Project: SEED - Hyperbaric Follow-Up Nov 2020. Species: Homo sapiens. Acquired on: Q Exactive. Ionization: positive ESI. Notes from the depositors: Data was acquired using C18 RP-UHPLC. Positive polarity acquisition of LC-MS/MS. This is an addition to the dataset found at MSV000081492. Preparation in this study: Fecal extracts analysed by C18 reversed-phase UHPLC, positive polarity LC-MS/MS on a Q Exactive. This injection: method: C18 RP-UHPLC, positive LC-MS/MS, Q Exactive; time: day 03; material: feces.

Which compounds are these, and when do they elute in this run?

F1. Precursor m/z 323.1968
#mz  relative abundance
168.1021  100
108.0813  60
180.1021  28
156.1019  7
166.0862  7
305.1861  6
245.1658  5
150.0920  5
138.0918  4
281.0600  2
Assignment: Best ion formula, uncertain: C17H27N2O4+. (p = 0.64). Elutes at 201 s.
Peaks: 108.0813 C7H10N+; 138.0918 C8H12NO+; 150.0920 C9H12NO+; 156.1019 C8H14NO2+; 166.0862 C9H12NO2+; 168.1021 C9H14NO2+; 180.1021 C10H14NO2+; 245.1658 C15H21N2O+; 305.1861 C17H25N2O3+

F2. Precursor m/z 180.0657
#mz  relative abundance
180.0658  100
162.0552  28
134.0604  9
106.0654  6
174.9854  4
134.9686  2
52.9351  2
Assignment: Ion formula C9H10NO3+; adduct and structure open. (p = 1.00). Elutes at 158 s.
Peaks: 106.0654 C7H8N+; 134.0604 C8H8NO+; 162.0552 C9H8NO2+; 180.0658 precursor

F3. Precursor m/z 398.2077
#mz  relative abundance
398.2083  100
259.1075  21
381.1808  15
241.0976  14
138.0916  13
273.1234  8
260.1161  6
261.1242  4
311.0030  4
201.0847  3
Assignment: Ion formula C22H28N3O4+; adduct and structure open. (p = 0.97). Elutes at 194 s.
Peaks: 138.0916 C8H12NO+; 241.0976 C14H13N2O2+; 259.1075 C14H15N2O3+; 260.1161 C14H16N2O3+•; 261.1242 C14H17N2O3+; 273.1234 C15H17N2O3+; 381.1808 C22H25N2O4+; 398.2083 precursor

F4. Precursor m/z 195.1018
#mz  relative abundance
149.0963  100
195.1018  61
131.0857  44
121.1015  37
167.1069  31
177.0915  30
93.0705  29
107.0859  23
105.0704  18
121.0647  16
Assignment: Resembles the [M+H]+ spectrum of Terrecyclic Acid (C=C1C(=O)CC2C3CCC(C(=O)O)C12CC3(C)C, m/z 249.1485); the precursor differs by -C4H6. That gives C11H14O3 ([M+H]+). The link is tentative. Elutes at 167 s.
Peaks: 93.0705 C7H9+; 105.0704 C8H9+; 107.0859 C8H11+; 121.0647 C8H9O+; 121.1015 C9H13+; 131.0857 C10H11+; 149.0963 C10H13O+; 167.1069 C10H15O2+; 177.0915 C11H13O2+; 195.1018 precursor

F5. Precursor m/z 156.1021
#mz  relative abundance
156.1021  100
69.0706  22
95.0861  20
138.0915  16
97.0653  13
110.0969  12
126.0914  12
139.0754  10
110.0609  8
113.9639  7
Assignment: Ion formula C8H14NO2+; adduct and structure open. (p = 0.99). Elutes at 150 s.
Peaks: 69.0706 C5H9+; 95.0861 C7H11+; 97.0653 C6H9O+; 110.0609 C6H8NO+; 110.0969 C7H12N+; 126.0914 C7H12NO+; 138.0915 C8H12NO+; 139.0754 C8H11O2+; 156.1021 precursor

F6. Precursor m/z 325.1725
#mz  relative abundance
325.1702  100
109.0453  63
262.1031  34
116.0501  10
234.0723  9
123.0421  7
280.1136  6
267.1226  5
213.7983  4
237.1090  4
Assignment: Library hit: Citalopram; C20H21FN2O; [M+H]+; CN(C)CCCC1(c2ccc(F)cc2)OCc2cc(C#N)ccc21. Compound class: Benzenoids > Benzene and substituted derivatives. Elutes at 232 s.
Peaks: 109.0453 C7H6F+ fluorobenzyl; 262.1031 C18H13FN+; 280.1136 C18H15FNO+; 325.1702 precursor

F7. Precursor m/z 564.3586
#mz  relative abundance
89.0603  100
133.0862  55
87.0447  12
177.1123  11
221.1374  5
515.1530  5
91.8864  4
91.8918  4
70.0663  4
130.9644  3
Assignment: dodecaethylene glycol, OCCOCCOCCOCCOCCOCCOCCOCCOCCOCCOCCOCCO; C24H50O13, [M+NH4]+. No standard was run. Likely class: Organooxygen compounds. (p = 0.96). Elutes at 178 s.
Candidates for C24H50O13 [M+NH4]+, with the chance of each: 0.96 dodecaethylene glycol, OCCOCCOCCOCCOCCOCCOCCOCCOCCOCCOCCOCCO; 0.04 other
Peaks: 87.0447 C4H7O2+; 89.0603 C4H9O2+ (*CCOCCO); 133.0862 C6H13O3+ (*CCOCCOCCO); 177.1123 C8H17O4+ (*CCOCCOCCOCCO)

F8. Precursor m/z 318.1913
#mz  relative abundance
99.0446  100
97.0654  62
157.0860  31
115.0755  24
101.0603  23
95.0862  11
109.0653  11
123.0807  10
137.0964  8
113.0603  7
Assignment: Ion C15H28NO6+, likely [M+NH4]+ of C15H24O6; structure open. (p = 0.89). Elutes at 216 s.
Peaks: 95.0862 C7H11+; 97.0654 C6H9O+; 99.0446 C5H7O2+; 101.0603 C5H9O2+; 109.0653 C7H9O+; 113.0603 C6H9O2+; 115.0755 C6H11O2+; 137.0964 C9H13O+; 157.0860 C8H13O3+

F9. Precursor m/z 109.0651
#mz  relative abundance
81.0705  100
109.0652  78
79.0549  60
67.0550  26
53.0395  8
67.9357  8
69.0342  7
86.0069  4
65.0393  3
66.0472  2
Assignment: Ion formula C7H9O+; adduct and structure open. (p = 1.00). Elutes at 174 s.
Peaks: 53.0395 C4H5+; 67.0550 C5H7+; 69.0342 C4H5O+; 79.0549 C6H7+; 81.0705 C6H9+; 109.0652 precursor

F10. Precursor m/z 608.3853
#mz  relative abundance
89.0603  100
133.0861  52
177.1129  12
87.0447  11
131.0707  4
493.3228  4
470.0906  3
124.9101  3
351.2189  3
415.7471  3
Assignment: HO-PEG13-OH, OCCOCCOCCOCCOCCOCCOCCOCCOCCOCCOCCOCCOCCO; C26H54O14, [M+NH4]+. No standard was run. Likely class: Organooxygen compounds. (p = 0.97). Elutes at 183 s.
Candidates for C26H54O14 [M+NH4]+, with the chance of each: 0.97 HO-PEG13-OH, OCCOCCOCCOCCOCCOCCOCCOCCOCCOCCOCCOCCOCCO; 0.03 other
Peaks: 87.0447 C4H7O2+; 89.0603 C4H9O2+ (*CCOCCO); 133.0861 C6H13O3+ (*CCOCCOCCO); 177.1129 C8H17O4+ (*CCOCCOCCOCCO)

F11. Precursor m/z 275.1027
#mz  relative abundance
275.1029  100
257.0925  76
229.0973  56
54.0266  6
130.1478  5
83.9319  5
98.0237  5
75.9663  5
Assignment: Ion C14H15N2O4+, likely [M+H]+ of C14H14N2O4; structure open. (p = 0.89). Elutes at 167 s.
Peaks: 98.0237 C4H4NO2+; 229.0973 C13H13N2O2+; 257.0925 C14H13N2O3+; 275.1029 precursor

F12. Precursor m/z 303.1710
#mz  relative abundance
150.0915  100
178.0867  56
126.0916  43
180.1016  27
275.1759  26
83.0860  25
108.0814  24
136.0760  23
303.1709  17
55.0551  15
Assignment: Ion formula C17H23N2O3+; adduct and structure open. (p = 0.99). Elutes at 218 s.
Peaks: 55.0551 C4H7+; 83.0860 C6H11+; 108.0814 C7H10N+; 126.0916 C7H12NO+; 136.0760 C8H10NO+; 150.0915 C9H12NO+; 178.0867 C10H12NO2+; 180.1016 C10H14NO2+; 275.1759 C16H23N2O2+; 303.1709 precursor

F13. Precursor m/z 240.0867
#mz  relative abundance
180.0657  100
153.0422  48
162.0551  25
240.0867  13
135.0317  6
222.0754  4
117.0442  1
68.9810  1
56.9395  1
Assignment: Ion C11H14NO5+, likely [M+H]+ of C11H13NO5; structure open. Likely class: Carboxylic acids and derivatives. (p = 1.00). Elutes at 158 s.
Candidates for C11H13NO5 [M+H]+, with the chance of each: 0.20 COC(=O)C(C)Nc1cc(C(=O)O)ccc1O (in silico); 0.80 other
Peaks: 153.0422 C7H7NO3+•; 162.0551 C9H8NO2+; 180.0657 C9H10NO3+; 240.0867 precursor

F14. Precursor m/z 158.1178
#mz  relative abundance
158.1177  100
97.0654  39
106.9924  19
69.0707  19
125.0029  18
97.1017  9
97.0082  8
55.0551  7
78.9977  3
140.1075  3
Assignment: Ion formula C8H16NO2+; adduct and structure open. Another ion of the same compound would help confirm this. (p = 0.91). Elutes at 113 s.
Peaks: 55.0551 C4H7+; 69.0707 C5H9+; 97.0654 C6H9O+; 97.1017 C7H13+; 158.1177 precursor

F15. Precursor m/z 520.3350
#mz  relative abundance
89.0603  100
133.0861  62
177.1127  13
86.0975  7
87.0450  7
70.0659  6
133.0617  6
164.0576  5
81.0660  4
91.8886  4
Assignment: undecaethylene glycol, OCCOCCOCCOCCOCCOCCOCCOCCOCCOCCOCCO; C22H46O12, [M+NH4]+. No standard was run. (p = 0.94). Elutes at 172 s.
Candidates for C22H46O12 [M+NH4]+, with the chance of each: 0.94 undecaethylene glycol, OCCOCCOCCOCCOCCOCCOCCOCCOCCOCCOCCO; 0.06 other
Peaks: 87.0450 C4H7O2+; 89.0603 C4H9O2+ (*CCOCCO); 133.0861 C6H13O3+ (*CCOCCOCCO); 177.1127 C8H17O4+ (*CCOCCOCCOCCO)

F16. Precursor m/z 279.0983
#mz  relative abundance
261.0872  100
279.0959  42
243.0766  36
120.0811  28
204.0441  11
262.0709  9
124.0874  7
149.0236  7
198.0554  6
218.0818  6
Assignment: Ion formula C13H15N2O5+; adduct and structure open. (p = 0.99). Elutes at 141 s.
Peaks: 120.0811 C8H10N+; 149.0236 C8H5O3+; 198.0554 C12H8NO2+; 218.0818 C12H12NO3+; 243.0766 C13H11N2O3+; 261.0872 C13H13N2O4+; 262.0709 C13H12NO5+; 279.0959 precursor

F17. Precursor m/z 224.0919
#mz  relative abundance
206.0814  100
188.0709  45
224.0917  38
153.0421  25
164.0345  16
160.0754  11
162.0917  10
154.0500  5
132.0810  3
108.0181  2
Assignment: Ion C11H14NO4+, likely [M+H]+ of C11H13NO4; structure open. (p = 0.96). Elutes at 114 s.
Peaks: 153.0421 C7H7NO3+•; 154.0500 C7H8NO3+; 160.0754 C10H10NO+; 162.0917 C10H12NO+; 164.0345 C8H6NO3+; 188.0709 C11H10NO2+; 206.0814 C11H12NO3+; 224.0917 precursor

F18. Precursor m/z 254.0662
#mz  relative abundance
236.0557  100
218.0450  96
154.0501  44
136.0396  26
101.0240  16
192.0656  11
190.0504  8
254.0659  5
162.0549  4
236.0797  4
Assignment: Ion C11H12NO6+, likely [M+H]+ of C11H11NO6; structure open. (p = 1.00). Elutes at 109 s.
Candidates for C11H11NO6 [M+H]+, with the chance of each: 0.49 5-(3-carboxypropanoylamino)-2-hydroxybenzoic acid, O=C(O)CCC(=O)Nc1ccc(O)c(C(=O)O)c1; 0.12 4-(3-carboxypropanoylamino)-2-hydroxybenzoic acid, O=C(O)CCC(=O)Nc1ccc(C(=O)O)c(O)c1; 0.39 other
Peaks: 101.0240 C4H5O3+; 136.0396 C7H6NO2+; 154.0501 C7H8NO3+; 162.0549 C9H8NO2+; 190.0504 C10H8NO3+; 192.0656 C10H10NO3+; 218.0450 C11H8NO4+; 236.0557 C11H10NO5+; 254.0659 precursor

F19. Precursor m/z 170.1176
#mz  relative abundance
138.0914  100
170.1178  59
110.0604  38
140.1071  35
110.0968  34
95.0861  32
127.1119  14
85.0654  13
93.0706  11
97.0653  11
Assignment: Ion formula C9H16NO2+; adduct and structure open. (p = 1.00). Elutes at 151 s.
Peaks: 85.0654 C5H9O+; 93.0706 C7H9+; 95.0861 C7H11+; 97.0653 C6H9O+; 110.0604 C6H8NO+; 110.0968 C7H12N+; 127.1119 C8H15O+; 138.0914 C8H12NO+; 140.1071 C8H14NO+; 170.1178 precursor

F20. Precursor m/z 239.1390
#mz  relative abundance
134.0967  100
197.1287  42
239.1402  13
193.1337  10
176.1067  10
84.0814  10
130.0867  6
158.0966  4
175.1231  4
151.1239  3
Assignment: Ion C12H19N2O3+, likely [M+H]+ of C12H18N2O3; structure open. (p = 1.00). Elutes at 129 s.
Candidates for C12H18N2O3 [M+H]+, with the chance of each: 0.13 CC(=O)NC(CCCCn1cccc1)C(=O)O (in silico); 0.06 CC(=O)c1cccn1CCCCC(N)C(=O)O (in silico); 0.81 other
Peaks: 84.0814 C5H10N+; 130.0867 C6H12NO2+; 134.0967 C9H12N+; 158.0966 C11H12N+; 175.1231 C11H15N2+; 176.1067 C11H14NO+; 193.1337 C11H17N2O+; 197.1287 C10H17N2O2+; 239.1402 precursor

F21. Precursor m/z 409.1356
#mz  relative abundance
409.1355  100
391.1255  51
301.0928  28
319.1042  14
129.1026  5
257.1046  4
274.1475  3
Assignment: Formula C17H20N4O8 ([M+H]+), rings plus double bonds: 10. No structure assigned. Elutes at 139 s.
Peaks: 129.1026 C6H13N2O+; 257.1046 C13H13N4O2+; 301.0928 C13H17O8+; 319.1042 C14H15N4O5+; 391.1255 C17H19N4O7+; 409.1355 precursor

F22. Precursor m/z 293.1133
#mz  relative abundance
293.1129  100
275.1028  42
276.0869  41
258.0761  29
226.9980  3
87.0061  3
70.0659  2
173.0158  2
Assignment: Ion formula C14H17N2O5+; adduct and structure open. (p = 0.99). Elutes at 149 s.
Peaks: 70.0659 C4H8N+; 258.0761 C14H12NO4+; 275.1028 C14H15N2O4+; 276.0869 C14H14NO5+; 293.1129 precursor

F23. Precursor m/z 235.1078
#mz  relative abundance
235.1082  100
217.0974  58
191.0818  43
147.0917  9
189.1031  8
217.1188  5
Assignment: Ion C12H15N2O3+, likely [M+H]+ of C12H14N2O3; structure open. (p = 0.99). Elutes at 171 s.
Candidates for C12H14N2O3 [M+H]+, with the chance of each: 0.23 4-(2-hydroxyethyl)-6,7-dimethyl-1H-quinoxaline-2,3-dione, Cc1cc2[nH]c(=O)c(=O)n(CCO)c2cc1C; 0.77 other
Peaks: 147.0917 C9H11N2+; 189.1031 C11H13N2O+; 191.0818 C10H11N2O2+; 217.0974 C12H13N2O2+; 235.1082 precursor

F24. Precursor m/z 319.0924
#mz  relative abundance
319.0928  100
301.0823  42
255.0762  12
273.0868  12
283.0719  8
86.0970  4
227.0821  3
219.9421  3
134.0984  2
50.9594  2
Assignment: Ion C15H15N2O6+, likely [M+H]+ of C15H14N2O6; structure open. (p = 0.94). Elutes at 185 s.
Peaks: 227.0821 C13H11N2O2+; 255.0762 C14H11N2O3+; 273.0868 C14H13N2O4+; 283.0719 C15H11N2O4+; 301.0823 C15H13N2O5+; 319.0928 precursor

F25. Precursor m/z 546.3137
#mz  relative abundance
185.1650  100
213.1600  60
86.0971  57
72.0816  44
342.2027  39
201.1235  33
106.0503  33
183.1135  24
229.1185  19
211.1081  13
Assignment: Ion C24H44N5O9+, likely [M+H]+ of C24H43N5O9; structure open. (p = 0.98). Elutes at 130 s.
Peaks: 72.0816 C4H10N+; 86.0971 C5H12N+; 106.0503 C3H8NO3+; 183.1135 C9H15N2O2+; 185.1650 C10H21N2O+; 201.1235 C9H17N2O3+; 211.1081 C10H15N2O3+; 213.1600 C11H21N2O2+; 229.1185 C10H17N2O4+; 342.2027 C16H28N3O5+

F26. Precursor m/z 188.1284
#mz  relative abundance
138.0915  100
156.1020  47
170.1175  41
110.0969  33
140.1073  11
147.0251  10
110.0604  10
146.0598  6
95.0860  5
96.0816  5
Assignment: Ion C9H18NO3+, likely [M+H]+ of C9H17NO3; structure open. (p = 0.97). Elutes at 129 s.
Peaks: 95.0860 C7H11+; 96.0816 C6H10N+; 110.0604 C6H8NO+; 110.0969 C7H12N+; 138.0915 C8H12NO+; 140.1073 C8H14NO+; 156.1020 C8H14NO2+; 170.1175 C9H16NO2+
